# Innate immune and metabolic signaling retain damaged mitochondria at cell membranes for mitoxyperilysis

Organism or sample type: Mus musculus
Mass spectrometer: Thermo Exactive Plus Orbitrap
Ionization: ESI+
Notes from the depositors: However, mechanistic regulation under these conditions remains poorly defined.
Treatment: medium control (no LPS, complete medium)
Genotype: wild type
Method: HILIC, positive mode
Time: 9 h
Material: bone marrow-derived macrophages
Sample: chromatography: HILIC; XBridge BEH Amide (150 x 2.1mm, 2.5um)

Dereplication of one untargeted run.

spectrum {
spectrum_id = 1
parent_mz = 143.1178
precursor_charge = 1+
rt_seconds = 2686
55.055 : 1
56.058 : 1
57.070 : 2 <C4H9+ (C3H6N2O lost)>
58.074 : 4
59.061 : 4 <C2H7N2+ (C5H8O lost)>
71.060 : 5 <C3H7N2+ (C4H8O lost)>
72.081 : 1
83.086 : 1
84.081 : 3 <C5H10N+ (C2H5NO lost)>
85.065 : 1
87.026 : 1
96.081 : 4 <C6H10N+ (CH5NO lost)>
97.101 : 1
102.091 : 3 <C5H12NO+ (C2H3N lost)>
109.101 : 1
125.107 : 27 <C7H13N2+ (H2O lost)>
126.091 : 1
143.118 : 100 <precursor>
}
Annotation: Ion formula C7H15N2O+; adduct and structure open.

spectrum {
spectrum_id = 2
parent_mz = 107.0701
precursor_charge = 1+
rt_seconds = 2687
53.049 : 2
63.044 : 5 <C2H7O2+ (C2H4O lost)>
65.886 : 3
67.026 : 2
89.060 : 100 <C4H9O2+ (H2O lost)>
}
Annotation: Ion formula C4H11O3+; adduct and structure open.
Possible structures for C4H10O3 [M+H]+ (probability): Diethylene glycol, OCCOCCO 11%; 1,2,4-Butanetriol, OCCC(O)CO 10%; 3-methoxypropane-1,2-diol, COCC(O)CO 5%; 1-Deoxy-threitol, CC(O)C(O)CO 4%; other 70%

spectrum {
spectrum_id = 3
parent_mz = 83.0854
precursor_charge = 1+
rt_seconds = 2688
53.003 : 3
53.039 : 4
55.055 : 100 <C4H7+ (C2H4 lost)>
56.050 : 9
83.085 : 8 <precursor>
}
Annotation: Ion formula C6H11+; adduct and structure open.

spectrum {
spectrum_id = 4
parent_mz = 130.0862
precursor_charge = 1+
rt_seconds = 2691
57.070 : 7 <C4H9+ (C2H3NO2 lost)>
74.096 : 10 <C4H12N+ (C2O2 lost)>
86.006 : 13
88.076 : 4
89.060 : 100 <C4H9O2+ (C2H3N lost)>
130.086 : 4 <precursor>
}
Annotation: Ion formula C6H12NO2+; adduct and structure open.

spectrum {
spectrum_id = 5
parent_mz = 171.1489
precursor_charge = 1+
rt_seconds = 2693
55.055 : 6 <C4H7+>
72.044 : 57 <C3H6NO+ (C6H13N lost)>
83.086 : 17 <C6H11+ (C3H8N2O lost)>
89.071 : 85 <C3H9N2O+ (C6H10 lost)>
111.092 : 2
112.095 : 4
153.139 : 2
171.149 : 100 <precursor>
}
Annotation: Likely formula C9H18N2O ([M+H]+, ion C9H19N2O+).
Possible structures for C9H18N2O [M+H]+ (probability): 3-Cyclohexyl-1,1-dimethylurea, CN(C)C(=O)NC1CCCCC1 28%; other 72%

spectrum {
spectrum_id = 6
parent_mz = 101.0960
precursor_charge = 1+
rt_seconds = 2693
53.003 : 7
55.055 : 22 <C4H7+ (C2H6O lost)>
57.070 : 100 <C4H9+ (C2H4O lost)>
59.049 : 5 <C3H7O+ (C3H6 lost)>
59.061 : 24
60.045 : 11
}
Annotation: Likely formula C6H12O ([M+H]+, ion C6H13O+). Class: Organooxygen compounds.
Possible structures (probability): n-Butyl vinyl ether, C=COCCCC as [M+H]+ 16%; 2-Butoxyethanol, CCCCOCCO as [M+H-H2O]+ 4%; 1-ethenoxy-2-methylpropane, C=COCC(C)C as [M+H]+ 4%; 3-methylpentanal, CCC(C)CC=O as [M+H]+ 3%; 3,3-Dimethylbutyraldehyde, CC(C)(C)CC=O as [M+H]+ 3%; other 70%

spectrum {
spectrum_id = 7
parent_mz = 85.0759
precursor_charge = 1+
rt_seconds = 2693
58.065 : 9 <C3H8N+ (HCN lost)>
67.054 : 7
68.050 : 7 <C4H6N+ (NH3 lost)>
85.076 : 100 <precursor>
}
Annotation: Ion formula C4H9N2+; adduct and structure open.

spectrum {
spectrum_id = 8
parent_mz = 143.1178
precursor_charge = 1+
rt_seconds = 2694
55.054 : 1 <C4H7+ (C3H8N2O lost)>
57.070 : 2 <C4H9+ (C3H6N2O lost)>
58.073 : 1
59.061 : 4 <C2H7N2+ (C5H8O lost)>
69.070 : 1
71.060 : 5 <C3H7N2+ (C4H8O lost)>
72.081 : 1
73.076 : 1
83.085 : 2 <C6H11+ (CH4N2O lost)>
84.081 : 3 <C5H10N+ (C2H5NO lost)>
85.065 : 2 <C5H9O+ (C2H6N2 lost)>
96.081 : 3 <C6H10N+ (CH5NO lost)>
97.065 : 1
97.101 : 1
102.091 : 2 <C5H12NO+ (C2H3N lost)>
125.107 : 23 <C7H13N2+ (H2O lost)>
126.091 : 1
143.118 : 100 <precursor>
}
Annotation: Ion formula C7H15N2O+; adduct and structure open.

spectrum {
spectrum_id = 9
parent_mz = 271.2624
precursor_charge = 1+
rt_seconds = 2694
55.055 : 22 <C4H7+>
57.070 : 100 <C4H9+>
67.054 : 16 <C5H7+>
69.070 : 51 <C5H9+>
71.086 : 42 <C5H11+>
81.070 : 28 <C6H9+>
83.086 : 36 <C6H11+>
85.101 : 32 <C6H13+>
95.086 : 25 <C7H11+>
97.101 : 26 <C7H13+>
103.075 : 54 <C5H11O2+>
109.101 : 19 <C8H13+>
117.091 : 28 <C6H13O2+>
159.081 : 9
183.117 : 7
197.133 : 22
253.195 : 24
271.263 : 35 <precursor>
}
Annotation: Likely formula C17H34O2 ([M+H]+, ion C17H35O2+). Class: Fatty Acyls.
Possible structures for C17H34O2 [M+H]+ (probability): Methyl hexadecanoate, CCCCCCCCCCCCCCCC(=O)OC 18%; other 82%

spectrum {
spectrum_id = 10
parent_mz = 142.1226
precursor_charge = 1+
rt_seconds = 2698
55.055 : 41 <C4H7+ (C4H9NO lost)>
57.070 : 100 <C4H9+ (C4H7NO lost)>
59.061 : 5
60.045 : 7 <C2H6NO+ (C6H10 lost)>
69.070 : 4
83.086 : 11 <C6H11+ (C2H5NO lost)>
97.065 : 15 <C6H9O+ (C2H7N lost)>
100.051 : 16
100.087 : 11
101.096 : 7 <C6H13O+ (C2H3N lost)>
114.091 : 4 <C6H12NO+ (C2H4 lost)>
142.123 : 20 <precursor>
}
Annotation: Ion formula C8H16NO+; adduct and structure open.

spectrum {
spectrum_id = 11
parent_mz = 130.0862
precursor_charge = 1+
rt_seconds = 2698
57.070 : 10 <C4H9+ (C2H3NO2 lost)>
74.096 : 10 <C4H12N+ (C2O2 lost)>
86.006 : 9
88.076 : 3
89.060 : 100 <C4H9O2+ (C2H3N lost)>
130.086 : 3 <precursor>
}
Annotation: Ion formula C6H12NO2+; adduct and structure open.

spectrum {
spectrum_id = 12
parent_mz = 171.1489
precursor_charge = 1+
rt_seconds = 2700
55.055 : 6 <C4H7+>
72.044 : 59 <C3H6NO+ (C6H13N lost)>
83.085 : 16 <C6H11+ (C3H8N2O lost)>
89.071 : 84 <C3H9N2O+ (C6H10 lost)>
111.092 : 2
112.095 : 4
171.149 : 100 <precursor>
}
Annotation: Likely formula C9H18N2O ([M+H]+, ion C9H19N2O+).
Possible structures for C9H18N2O [M+H]+ (probability): 3-Cyclohexyl-1,1-dimethylurea, CN(C)C(=O)NC1CCCCC1 28%; other 72%

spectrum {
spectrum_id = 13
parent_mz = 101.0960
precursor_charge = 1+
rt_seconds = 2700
53.003 : 7
55.055 : 28 <C4H7+ (C2H6O lost)>
57.070 : 100 <C4H9+ (C2H4O lost)>
59.061 : 37
60.045 : 10
}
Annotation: Likely formula C6H12O ([M+H]+, ion C6H13O+). Class: Organooxygen compounds.
Possible structures (probability): n-Butyl vinyl ether, C=COCCCC as [M+H]+ 16%; 2-Butoxyethanol, CCCCOCCO as [M+H-H2O]+ 4%; 1-ethenoxy-2-methylpropane, C=COCC(C)C as [M+H]+ 4%; 3-methylpentanal, CCC(C)CC=O as [M+H]+ 3%; 3,3-Dimethylbutyraldehyde, CC(C)(C)CC=O as [M+H]+ 3%; other 70%

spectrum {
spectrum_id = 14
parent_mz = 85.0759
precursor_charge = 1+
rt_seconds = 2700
58.065 : 13 <C3H8N+ (HCN lost)>
67.054 : 4
68.050 : 8 <C4H6N+ (NH3 lost)>
78.113 : 2
85.076 : 100 <precursor>
}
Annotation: Ion formula C4H9N2+; adduct and structure open.
Possible structures for C4H8N2 [M+H]+ (probability): 4-aminobutanenitrile, N#CCCCN 6%; 2-methylpropane-1,3-diimine, CC(C=N)C=N 4%; other 90%
